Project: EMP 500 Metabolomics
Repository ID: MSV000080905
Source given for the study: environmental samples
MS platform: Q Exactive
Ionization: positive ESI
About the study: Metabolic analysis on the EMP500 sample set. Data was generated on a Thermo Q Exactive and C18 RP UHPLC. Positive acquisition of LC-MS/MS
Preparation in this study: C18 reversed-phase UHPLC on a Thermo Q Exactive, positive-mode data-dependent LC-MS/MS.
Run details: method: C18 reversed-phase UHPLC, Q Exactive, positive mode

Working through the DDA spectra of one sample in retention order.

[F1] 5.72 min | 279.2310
67.0546|79 = C5H7+, 69.0702|15 = C5H9+, 80.9481|20, 81.0700|96 = C6H9+, 83.0856|15 = C6H11+, 93.0699|15 = C7H9+, 95.0855|100 = C7H11+, 97.1012|11 = C7H13+, 107.0854|13 = C8H11+, 109.1012|47 = C8H13+, 121.1012|23 = C9H13+, 123.1167|19 = C9H15+, 135.1166|14 = C10H15+, 147.1169|13 = C11H15+, 149.0232|10, 161.1320|15 = C12H17+, 261.2213|15 = C18H29O+ (H2O lost), 279.2308|25 = C18H31O2+ (precursor)
Result: Ion formula C18H31O2+; adduct and structure open. (p = 1.00)

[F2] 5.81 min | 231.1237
82.0651|4 = C5H8N+, 83.0604|4 = C4H7N2+, 90.9768|1, 100.8787|1, 104.0704|1, 107.0602|9 = C6H7N2+, 124.0865|2 = C6H10N3+, 125.0711|2 = C6H9N2O+, 126.0546|1, 148.0870|18 = C8H10N3+ (C4H5NO lost), 149.0712|16 = C8H9N2O+ (C4H6N2 lost), 150.0661|11 = C7H8N3O+ (C5H7N lost), 162.9976|4, 168.9979|1, 184.8887|4, 189.1129|12 = C10H13N4+ (C2H2O lost), 190.0974|15 = C10H12N3O+ (C2H3N lost), 231.1237|100 = C12H15N4O+ (precursor)
Result: Ion formula C12H15N4O+; adduct and structure open. (p = 1.00)

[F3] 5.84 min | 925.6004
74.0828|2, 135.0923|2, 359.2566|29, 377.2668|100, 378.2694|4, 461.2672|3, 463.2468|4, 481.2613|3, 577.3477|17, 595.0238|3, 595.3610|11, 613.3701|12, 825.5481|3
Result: Not annotated.

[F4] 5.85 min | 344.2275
80.9479|11, 82.9451|13, 87.0443|5 = C4H7O2+, 89.0597|100 = C4H9O2+, 90.0634|1, 93.0203|1, 133.0859|65 = C6H13O3+, 134.0903|2, 162.9069|6, 177.1125|16 = C8H17O4+, 239.1489|2, 283.1742|2, 293.2118|1, 311.8954|2, 327.2009|31 = C14H31O8+ (NH3 lost), 328.2057|2
Result: Best structure, with high confidence: heptaethylene glycol, OCCOCCOCCOCCOCCOCCOCCO (C14H30O8, [M+NH4]+). (p = 0.95).
Chance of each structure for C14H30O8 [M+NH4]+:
- heptaethylene glycol, OCCOCCOCCOCCOCCOCCOCCO (95%)
- none of these (5%)

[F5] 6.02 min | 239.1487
73.0287|54 = C3H5O2+, 79.0076|1, 87.0441|10 = C4H7O2+, 89.0598|100 = C4H9O2+, 107.0704|6 = C4H11O3+, 133.0860|40 = C6H13O3+, 151.0963|2, 175.0966|2, 177.1124|3, 180.0378|2, 195.1229|25 = C8H19O5+ (C2H4O lost), 223.1178|2, 239.1510|6 = C10H23O6+ (precursor)
Result: Ion formula C10H23O6+; adduct and structure open. (p = 1.00)
